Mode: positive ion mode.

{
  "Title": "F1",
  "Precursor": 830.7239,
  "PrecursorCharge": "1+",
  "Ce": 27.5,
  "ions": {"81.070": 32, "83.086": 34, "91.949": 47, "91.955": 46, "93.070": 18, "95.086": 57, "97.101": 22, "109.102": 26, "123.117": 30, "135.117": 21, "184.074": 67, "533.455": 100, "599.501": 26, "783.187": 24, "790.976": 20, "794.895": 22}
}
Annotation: Level 3: TG 49:4 | C52H92O6 | [M+NH4]+. It comes off at 19.4 min.
Peak assignments: 81.070 = C6H9+ | 83.086 = C6H11+ | 93.070 = C7H9+ | 95.086 = C7H11+ | 97.101 = C7H13+ | 109.102 = C8H13+ | 123.117 = C9H15+ | 135.117 = C10H15+ | 533.455 = C34H61O4+ | 599.501 = C39H67O4+

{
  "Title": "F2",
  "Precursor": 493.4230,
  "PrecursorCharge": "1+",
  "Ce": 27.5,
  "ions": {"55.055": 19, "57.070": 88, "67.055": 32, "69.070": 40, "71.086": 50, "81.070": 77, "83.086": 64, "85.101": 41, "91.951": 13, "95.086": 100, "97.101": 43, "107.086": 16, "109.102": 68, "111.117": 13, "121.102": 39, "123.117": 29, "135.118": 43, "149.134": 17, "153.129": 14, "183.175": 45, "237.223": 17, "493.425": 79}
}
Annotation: Best ion formula, uncertain: C31H57O4+. It comes off at 19.5 min.
Peak assignments: 55.055 = C4H7+ | 57.070 = C4H9+ | 67.055 = C5H7+ | 69.070 = C5H9+ | 71.086 = C5H11+ | 81.070 = C6H9+ | 83.086 = C6H11+ | 85.101 = C6H13+ | 95.086 = C7H11+ | 97.101 = C7H13+ | 107.086 = C8H11+ | 109.102 = C8H13+ | 111.117 = C8H15+ | 121.102 = C9H13+ | 123.117 = C9H15+ | 135.118 = C10H15+ | 149.134 = C11H17+ | 153.129 = C10H17O+ | 183.175 = C12H23O+ | 237.223 = C16H29O+ | 493.425 = precursor

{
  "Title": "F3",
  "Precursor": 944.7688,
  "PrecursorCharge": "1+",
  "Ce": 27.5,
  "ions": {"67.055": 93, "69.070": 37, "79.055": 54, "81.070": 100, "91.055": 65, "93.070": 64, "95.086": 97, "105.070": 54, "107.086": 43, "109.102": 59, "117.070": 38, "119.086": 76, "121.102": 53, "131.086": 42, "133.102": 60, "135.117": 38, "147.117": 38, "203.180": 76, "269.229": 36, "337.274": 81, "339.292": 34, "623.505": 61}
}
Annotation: Best ion formula, uncertain: C61H102NO6+. Another ion of the same compound would help confirm this. It comes off at 19.5 min.
Peak assignments: 67.055 = C5H7+ | 69.070 = C5H9+ | 79.055 = C6H7+ | 81.070 = C6H9+ | 91.055 = C7H7+ | 93.070 = C7H9+ | 95.086 = C7H11+ | 105.070 = C8H9+ | 107.086 = C8H11+ | 109.102 = C8H13+ | 117.070 = C9H9+ | 119.086 = C9H11+ | 121.102 = C9H13+ | 131.086 = C10H11+ | 133.102 = C10H13+ | 135.117 = C10H15+ | 147.117 = C11H15+ | 203.180 = C15H23+ | 269.229 = C20H29+ | 337.274 = C21H37O3+ | 339.292 = C21H39O3+ | 623.505 = C41H67O4+

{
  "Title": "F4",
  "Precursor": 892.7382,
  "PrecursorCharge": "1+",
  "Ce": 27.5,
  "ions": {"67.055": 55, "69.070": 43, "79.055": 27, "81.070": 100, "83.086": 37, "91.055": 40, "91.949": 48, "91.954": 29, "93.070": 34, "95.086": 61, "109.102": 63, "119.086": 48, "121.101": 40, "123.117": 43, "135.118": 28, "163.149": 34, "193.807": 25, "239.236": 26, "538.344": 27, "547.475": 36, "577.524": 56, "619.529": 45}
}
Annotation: The ion is C57H98NO6+. It comes off at 19.6 min.
Peak assignments: 67.055 = C5H7+ | 69.070 = C5H9+ | 79.055 = C6H7+ | 81.070 = C6H9+ | 83.086 = C6H11+ | 91.055 = C7H7+ | 93.070 = C7H9+ | 95.086 = C7H11+ | 109.102 = C8H13+ | 119.086 = C9H11+ | 121.101 = C9H13+ | 123.117 = C9H15+ | 135.118 = C10H15+ | 163.149 = C12H19+ | 547.475 = C35H63O4+ | 619.529 = C39H71O5+

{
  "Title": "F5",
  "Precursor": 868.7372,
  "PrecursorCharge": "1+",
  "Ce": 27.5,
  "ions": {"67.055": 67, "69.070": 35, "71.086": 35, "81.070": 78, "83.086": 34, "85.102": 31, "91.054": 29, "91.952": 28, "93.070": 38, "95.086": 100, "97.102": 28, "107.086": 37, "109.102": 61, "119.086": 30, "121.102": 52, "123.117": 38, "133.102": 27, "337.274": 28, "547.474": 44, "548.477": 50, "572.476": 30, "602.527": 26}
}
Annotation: C55H98NO6+; most likely C55H94O6 as [M+NH4]+. No structure assigned. Likely class: Glycerolipids. It comes off at 19.6 min.
Peak assignments: 67.055 = C5H7+ | 69.070 = C5H9+ | 71.086 = C5H11+ | 81.070 = C6H9+ | 83.086 = C6H11+ | 85.102 = C6H13+ | 91.054 = C7H7+ | 93.070 = C7H9+ | 95.086 = C7H11+ | 97.102 = C7H13+ | 107.086 = C8H11+ | 109.102 = C8H13+ | 119.086 = C9H11+ | 121.102 = C9H13+ | 123.117 = C9H15+ | 133.102 = C10H13+ | 337.274 = C21H37O3+ | 547.474 = C35H63O4+

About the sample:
Instrument: Thermo Q Exactive Orbitrap
Run type: pooled QC
Run details: material: Blood (plasma); chromatography: Reversed phase; Thermo Acclaim C30 (150 x 2.1mm,3um)
Project: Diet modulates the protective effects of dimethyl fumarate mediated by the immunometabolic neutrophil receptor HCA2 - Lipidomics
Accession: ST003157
